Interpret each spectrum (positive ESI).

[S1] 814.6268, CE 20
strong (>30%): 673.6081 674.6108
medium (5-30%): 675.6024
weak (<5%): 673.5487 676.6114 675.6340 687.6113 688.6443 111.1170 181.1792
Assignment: PE 41:2, C46H88NO8P, [M+H]+; phosphatidylethanolamine by its class-specific fragments. tR 5.8 min.
Peaks: 675.6024 = C40H84O5P+; 674.6108 = C43H80NO4+; 673.6081 = C44H81O4+

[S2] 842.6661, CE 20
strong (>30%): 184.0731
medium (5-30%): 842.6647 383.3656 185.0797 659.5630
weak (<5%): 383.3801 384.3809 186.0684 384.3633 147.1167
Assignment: Likely formula C48H92NO8P ([M+H]+, ion C48H93NO8P+). Class: Glycerophospholipids. Confidence 0.97. tR 5.8 min.
Peaks: 842.6647 = C48H93NO8P+ precursor; 383.3656 = C28H47+; 185.0797 = C9H13O4+; 184.0731 = C5H15NO4P+

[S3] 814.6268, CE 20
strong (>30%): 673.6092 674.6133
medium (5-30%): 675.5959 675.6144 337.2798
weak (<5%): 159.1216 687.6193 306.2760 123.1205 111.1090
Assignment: phosphatidylethanolamine; PE 41:2; C46H88NO8P; [M+H]+. Only the total of carbons and double bonds is known. tR 5.8 min.
Peaks: 675.5959 = C43H79O5+; 673.6092 = C44H81O4+

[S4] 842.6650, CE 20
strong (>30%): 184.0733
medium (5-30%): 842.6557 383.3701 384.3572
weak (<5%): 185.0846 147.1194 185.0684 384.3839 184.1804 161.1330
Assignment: Lipid: PC 40:2 (C48H92NO8P, [M+H]+). tR 5.8 min.
Peaks: 842.6557 = C48H93NO8P+ precursor; 184.0733 = C5H15NO4P+

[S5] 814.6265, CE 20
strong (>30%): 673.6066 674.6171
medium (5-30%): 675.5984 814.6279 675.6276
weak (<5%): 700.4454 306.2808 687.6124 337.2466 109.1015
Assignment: Level 3: PE 41:2 | C46H88NO8P | [M+H]+. tR 5.8 min.
Peaks: 814.6279 = C46H89NO8P+ precursor; 675.6276 = C44H83O4+; 674.6171 = C40H85NO4P+

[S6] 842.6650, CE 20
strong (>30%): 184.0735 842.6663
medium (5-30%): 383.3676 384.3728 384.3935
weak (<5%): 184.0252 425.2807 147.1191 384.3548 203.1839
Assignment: PC 40:2, C48H92NO8P, [M+H]+; phosphatidylcholine by its class-specific fragments. tR 5.8 min.
Peaks: 842.6663 = C48H93NO8P+ precursor; 383.3676 = C28H47+; 184.0735 = C5H15NO4P+

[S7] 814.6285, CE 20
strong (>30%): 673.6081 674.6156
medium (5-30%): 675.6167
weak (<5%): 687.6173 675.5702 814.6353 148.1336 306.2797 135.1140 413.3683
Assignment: [M+H]+ of PE 41:2, C46H88NO8P (rule-based lipid annotation). tR 5.8 min.
Peaks: 814.6353 = C46H89NO8P+ precursor; 674.6156 = C40H85NO4P+; 673.6081 = C44H81O4+

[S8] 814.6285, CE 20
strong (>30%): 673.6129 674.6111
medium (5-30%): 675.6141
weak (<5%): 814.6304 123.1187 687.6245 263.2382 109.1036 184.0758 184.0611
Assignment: phosphatidylethanolamine; PE 41:2; C46H88NO8P; [M+H]+. tR 5.8 min.
Peaks: 814.6304 = C46H89NO8P+ precursor; 673.6129 = C44H81O4+

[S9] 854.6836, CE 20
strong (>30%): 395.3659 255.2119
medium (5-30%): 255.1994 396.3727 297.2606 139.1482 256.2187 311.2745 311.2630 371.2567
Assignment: The ion is C53H92NO7+. Confidence 0.96. tR 5.8 min.
Peaks: 396.3727 = C29H48+•; 395.3659 = C29H47+; 371.2567 = C24H35O3+; 311.2745 = C23H35+; 256.2187 = C19H28+•; 255.2119 = C19H27+; 255.1994 = C18H25N+•; 139.1482 = C10H19+

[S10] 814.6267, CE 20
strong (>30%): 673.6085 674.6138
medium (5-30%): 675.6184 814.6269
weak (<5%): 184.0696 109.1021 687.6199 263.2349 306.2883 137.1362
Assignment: [M+H]+ of PE 41:2, C46H88NO8P (rule-based lipid annotation). tR 5.8 min.
Peaks: 814.6269 = C46H89NO8P+ precursor; 673.6085 = C44H81O4+

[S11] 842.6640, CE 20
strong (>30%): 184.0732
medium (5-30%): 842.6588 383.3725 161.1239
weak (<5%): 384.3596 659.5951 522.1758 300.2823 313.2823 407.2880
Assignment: Fragments are those of a phosphatidylcholine. Mass fits PC 40:2, C48H92NO8P, as [M+H]+. tR 5.8 min.
Peaks: 842.6588 = C48H93NO8P+ precursor; 184.0732 = C5H15NO4P+

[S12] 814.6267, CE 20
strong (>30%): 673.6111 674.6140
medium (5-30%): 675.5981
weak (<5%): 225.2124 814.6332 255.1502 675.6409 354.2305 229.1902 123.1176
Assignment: [M+H]+ of PE 41:2, C46H88NO8P (rule-based lipid annotation). tR 5.8 min.
Peaks: 814.6332 = C46H89NO8P+ precursor; 673.6111 = C44H81O4+

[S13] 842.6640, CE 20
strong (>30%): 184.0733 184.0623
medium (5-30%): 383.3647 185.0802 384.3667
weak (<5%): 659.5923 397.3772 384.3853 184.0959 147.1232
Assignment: Level 3: PC 40:2 | C48H92NO8P | [M+H]+. Only the total of carbons and double bonds is known. tR 5.8 min.
Peaks: 383.3647 = C28H47+; 185.0802 = C9H13O4+; 184.0733 = C5H15NO4P+

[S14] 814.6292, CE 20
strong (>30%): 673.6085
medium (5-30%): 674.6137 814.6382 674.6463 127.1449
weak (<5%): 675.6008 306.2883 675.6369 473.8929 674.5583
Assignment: Lipid: PE 41:2 (C46H88NO8P, [M+H]+). tR 5.9 min.
Peaks: 814.6382 = C46H89NO8P+ precursor; 674.6463 = C44H84NO3+; 673.6085 = C44H81O4+

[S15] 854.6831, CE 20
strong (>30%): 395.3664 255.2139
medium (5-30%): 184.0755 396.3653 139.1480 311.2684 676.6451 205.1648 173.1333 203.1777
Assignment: The ion is C53H92NO7+. Confidence 0.96. tR 5.9 min.
Peaks: 395.3664 = C29H47+; 203.1777 = C15H23+; 184.0755 = C12H10NO+; 173.1333 = C13H17+; 139.1480 = C10H19+

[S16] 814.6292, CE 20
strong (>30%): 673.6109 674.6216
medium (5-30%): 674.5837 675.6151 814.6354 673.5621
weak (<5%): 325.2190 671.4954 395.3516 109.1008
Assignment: Fragments are those of a phosphatidylethanolamine. Mass fits PE 41:2, C46H88NO8P, as [M+H]+. tR 5.9 min.
Peaks: 814.6354 = C46H89NO8P+ precursor; 674.6216 = C40H85NO4P+; 674.5837 = C39H81NO5P+; 673.6109 = C44H81O4+

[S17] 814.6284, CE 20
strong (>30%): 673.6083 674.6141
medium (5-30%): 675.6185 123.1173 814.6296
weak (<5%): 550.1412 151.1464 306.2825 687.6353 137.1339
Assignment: Level 3: PE 41:2 | C46H88NO8P | [M+H]+. tR 5.9 min.
Peaks: 814.6296 = C46H89NO8P+ precursor; 673.6083 = C44H81O4+; 123.1173 = C9H15+

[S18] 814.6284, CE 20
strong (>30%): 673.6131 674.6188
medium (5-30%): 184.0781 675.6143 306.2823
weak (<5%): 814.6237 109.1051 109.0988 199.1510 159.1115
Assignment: The ion is C46H89NO8P+. Confidence 0.98. tR 5.9 min.
Peaks: 814.6237 = C46H89NO8P+ precursor; 673.6131 = C44H81O4+

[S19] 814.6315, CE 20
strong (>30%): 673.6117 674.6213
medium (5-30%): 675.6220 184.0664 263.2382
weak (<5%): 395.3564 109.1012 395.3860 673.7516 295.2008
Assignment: Lipid: PE 41:2 (C46H88NO8P, [M+H]+). tR 5.9 min.
Peaks: 674.6213 = C40H85NO4P+; 673.6117 = C44H81O4+; 263.2382 = C18H31O+

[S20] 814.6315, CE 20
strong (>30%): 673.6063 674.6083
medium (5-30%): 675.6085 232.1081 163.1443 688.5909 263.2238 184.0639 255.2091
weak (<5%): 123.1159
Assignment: Fragments are those of a phosphatidylethanolamine. Mass fits PE 41:2, C46H88NO8P, as [M+H]+. tR 5.9 min.
Peaks: 674.6083 = C43H80NO4+; 255.2091 = C19H27+; 232.1081 = C10H19NO3P+; 123.1159 = C9H15+

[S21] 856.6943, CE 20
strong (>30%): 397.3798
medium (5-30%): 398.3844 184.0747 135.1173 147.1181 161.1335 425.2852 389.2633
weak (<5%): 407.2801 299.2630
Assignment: The ion is C53H94NO7+. Class: Steroids and steroid derivatives. Confidence 0.99. tR 5.9 min.
Peaks: 425.2852 = C31H37O+; 407.2801 = C24H39O5+; 397.3798 = C29H49+; 184.0747 = C12H10NO+; 135.1173 = C10H15+

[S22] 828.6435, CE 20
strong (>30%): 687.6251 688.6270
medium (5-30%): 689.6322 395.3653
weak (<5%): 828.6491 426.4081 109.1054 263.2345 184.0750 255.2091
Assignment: PE 42:2, C47H90NO8P, [M+H]+; phosphatidylethanolamine by its class-specific fragments. tR 6.0 min.
Peaks: 828.6491 = C47H91NO8P+ precursor; 687.6251 = C45H83O4+; 395.3653 = C29H47+

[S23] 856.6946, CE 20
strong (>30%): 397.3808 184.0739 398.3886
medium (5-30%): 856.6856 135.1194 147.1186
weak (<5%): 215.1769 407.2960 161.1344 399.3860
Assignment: Level 3: C53H90O7 | [M+NH4]+ | *OCC1OC(OC2CCC3(C)C(=CCC4C3CCC3(C)C(C(C)CCC(CC)C(C)C)CCC43)C2)C(O)C(O)C1O with * = one 18:2 acyl chain or isomer. tR 6.0 min.
Peaks: 407.2960 = C28H39O2+; 398.3886 = C29H50+•; 397.3808 = C29H49+; 184.0739 = C9H12O4+•

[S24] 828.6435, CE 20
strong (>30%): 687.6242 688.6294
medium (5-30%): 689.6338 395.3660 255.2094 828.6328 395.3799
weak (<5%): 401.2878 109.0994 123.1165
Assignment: phosphatidylethanolamine; PE 42:2; C47H90NO8P; [M+H]+. tR 6.0 min.
Peaks: 687.6242 = C45H83O4+; 395.3660 = C29H47+; 255.2094 = C19H27+

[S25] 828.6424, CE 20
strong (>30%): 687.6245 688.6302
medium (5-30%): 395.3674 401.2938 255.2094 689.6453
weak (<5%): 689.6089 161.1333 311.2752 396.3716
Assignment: phosphatidylethanolamine; PE 42:2; C47H90NO8P; [M+H]+. tR 6.0 min.
Peaks: 689.6453 = C45H85O4+; 689.6089 = C44H81O5+; 687.6245 = C45H83O4+; 395.3674 = C29H47+; 255.2094 = C19H27+

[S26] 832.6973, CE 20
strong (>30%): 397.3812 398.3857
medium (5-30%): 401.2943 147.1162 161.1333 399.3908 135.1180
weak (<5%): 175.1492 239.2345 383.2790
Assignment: [M+NH4]+ of Sitoindoside I (C51H90O7); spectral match. CCCCCCCCCCCCCCCC(=O)OCC1OC(OC2CCC3(C)C(=CCC4C3CCC3(C)C(C(C)CCC(CC)C(C)C)CCC43)C2)C(O)C(O)C1O Chain isomers are possible. tR 6.1 min.
Peaks: 401.2943 = C25H39NO3+•; 397.3812 = C29H49+; 383.2790 = C22H39O5+; 161.1333 = C12H17+; 147.1162 = C11H15+

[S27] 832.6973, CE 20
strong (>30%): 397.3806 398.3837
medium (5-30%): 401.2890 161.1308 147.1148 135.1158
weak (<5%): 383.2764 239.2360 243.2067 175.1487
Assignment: [M+NH4]+ of Sitoindoside I (C51H90O7); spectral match. CCCCCCCCCCCCCCCC(=O)OCC1OC(OC2CCC3(C)C(=CCC4C3CCC3(C)C(C(C)CCC(CC)C(C)C)CCC43)C2)C(O)C(O)C1O The spectrum does not place double bonds or branches. tR 6.2 min.
Peaks: 401.2890 = C22H41O6+; 397.3806 = C29H49+; 383.2764 = C22H39O5+; 239.2360 = C16H31O+; 175.1487 = C13H19+; 135.1158 = C10H15+

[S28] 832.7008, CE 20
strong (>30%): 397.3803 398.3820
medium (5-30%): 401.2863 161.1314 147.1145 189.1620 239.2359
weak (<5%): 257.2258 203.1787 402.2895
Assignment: C51H90O7, seen as [M+NH4]+. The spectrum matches Sitoindoside I, CCCCCCCCCCCCCCCC(=O)OCC1OC(OC2CCC3(C)C(=CCC4C3CCC3(C)C(C(C)CCC(CC)C(C)C)CCC43)C2)C(O)C(O)C1O (MSI level 2). The spectrum does not place double bonds or branches. tR 6.2 min.
Peaks: 401.2863 = C29H37O+; 397.3803 = C29H49+; 257.2258 = C19H29+; 239.2359 = C16H31O+; 203.1787 = C15H23+; 161.1314 = C12H17+

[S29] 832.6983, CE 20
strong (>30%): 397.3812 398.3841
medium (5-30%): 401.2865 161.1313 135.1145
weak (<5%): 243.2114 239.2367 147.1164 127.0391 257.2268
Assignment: Sitoindoside I, C51H90O7, [M+NH4]+, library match (level 2). SMILES CCCCCCCCCCCCCCCC(=O)OCC1OC(OC2CCC3(C)C(=CCC4C3CCC3(C)C(C(C)CCC(CC)C(C)C)CCC43)C2)C(O)C(O)C1O Branching and double-bond position are not determined by this spectrum. tR 6.2 min.
Peaks: 401.2865 = C22H41O6+; 397.3812 = C29H49+; 257.2268 = C19H29+; 243.2114 = C18H27+; 239.2367 = C16H31O+; 161.1313 = C12H17+; 147.1164 = C11H15+; 127.0391 = C6H7O3+

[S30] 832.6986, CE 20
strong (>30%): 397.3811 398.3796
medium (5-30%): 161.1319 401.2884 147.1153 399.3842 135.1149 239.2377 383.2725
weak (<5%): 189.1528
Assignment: The ion is C51H94NO7+. Confidence 1.00. tR 6.3 min.
Peaks: 401.2884 = C22H41O6+; 398.3796 = C28H48N+; 397.3811 = C29H49+; 383.2725 = C29H35+; 239.2377 = C16H31O+; 161.1319 = C12H17+

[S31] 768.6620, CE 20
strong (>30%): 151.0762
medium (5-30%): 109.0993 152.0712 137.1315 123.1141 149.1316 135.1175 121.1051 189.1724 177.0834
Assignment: The ion is C53H86NO2+. Confidence 0.91. tR 6.3 min.
Peaks: 152.0712 = C8H10NO2+; 151.0762 = C9H11O2+; 149.1316 = C11H17+; 137.1315 = C10H17+; 135.1175 = C10H15+

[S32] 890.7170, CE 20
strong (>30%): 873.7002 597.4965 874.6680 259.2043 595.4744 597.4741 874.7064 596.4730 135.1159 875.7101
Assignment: The ion is C57H96NO6+. Class: Glycerolipids. Confidence 0.98. tR 7.0 min.
Peaks: 873.7002 = C57H93O6+; 597.4741 = C38H63NO4+•; 595.4744 = C39H63O4+; 259.2043 = C18H27O+; 135.1159 = C10H15+

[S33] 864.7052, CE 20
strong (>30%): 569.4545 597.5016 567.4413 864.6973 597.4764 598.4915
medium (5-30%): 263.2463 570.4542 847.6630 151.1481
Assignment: The ion is C55H94NO6+. Class: Glycerolipids. Confidence 0.99. tR 7.1 min.
Peaks: 864.6973 = C55H94NO6+ precursor; 598.4915 = C39H66O4+•; 597.4764 = C38H63NO4+•; 570.4542 = C36H60NO4+; 569.4545 = C37H61O4+; 567.4413 = C37H59O4+; 151.1481 = C11H19+

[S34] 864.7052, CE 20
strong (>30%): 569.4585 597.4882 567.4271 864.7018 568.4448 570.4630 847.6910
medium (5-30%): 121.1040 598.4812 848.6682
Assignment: The ion is C55H94NO6+. Confidence 0.99. tR 7.1 min.
Peaks: 864.7018 = C55H94NO6+ precursor; 598.4812 = C38H64NO4+; 597.4882 = C39H65O4+; 570.4630 = C37H62O4+•; 569.4585 = C37H61O4+; 568.4448 = C37H60O4+•; 567.4271 = C36H57NO4+•

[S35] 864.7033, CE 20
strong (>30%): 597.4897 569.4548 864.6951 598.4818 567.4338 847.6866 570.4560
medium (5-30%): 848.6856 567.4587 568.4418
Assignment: Precursor ion composition C55H94NO6+; no structure assigned. tR 7.1 min.
Peaks: 848.6856 = C55H92O6+•; 598.4818 = C38H64NO4+; 597.4897 = C39H65O4+; 569.4548 = C37H61O4+; 567.4587 = C34H63O6+

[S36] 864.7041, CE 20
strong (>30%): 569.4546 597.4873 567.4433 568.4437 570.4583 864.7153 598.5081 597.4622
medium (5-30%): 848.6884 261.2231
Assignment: Lipid: TG 52:8 (C55H90O6, [M+NH4]+). tR 7.1 min.
Peaks: 864.7153 = C55H94NO6+ precursor; 848.6884 = C55H92O6+•; 598.5081 = C43H66O+•; 597.4873 = C39H65O4+; 569.4546 = C37H61O4+; 567.4433 = C37H59O4+

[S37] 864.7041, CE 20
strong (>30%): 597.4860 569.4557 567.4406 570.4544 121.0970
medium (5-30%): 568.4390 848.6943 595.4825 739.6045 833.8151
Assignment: The ion is C55H94NO6+. Confidence 0.99. tR 7.1 min.
Peaks: 597.4860 = C39H65O4+; 595.4825 = C35H65NO6+•; 570.4544 = C36H60NO4+; 569.4557 = C37H61O4+; 568.4390 = C36H58NO4+; 567.4406 = C37H59O4+

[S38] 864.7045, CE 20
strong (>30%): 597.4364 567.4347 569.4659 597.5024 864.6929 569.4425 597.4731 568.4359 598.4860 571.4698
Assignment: The ion is C55H94NO6+. Confidence 0.96. tR 7.1 min.
Peaks: 598.4860 = C38H64NO4+; 597.4731 = C38H63NO4+•; 597.4364 = C37H59NO5+•; 571.4698 = C37H63O4+; 569.4425 = C36H59NO4+•

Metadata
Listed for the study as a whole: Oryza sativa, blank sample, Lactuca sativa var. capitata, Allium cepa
MS platform: Waters Xevo G2 Q-Tof
Run details: tissue: leaf, stem; organism: Glehnia littoralis
Project: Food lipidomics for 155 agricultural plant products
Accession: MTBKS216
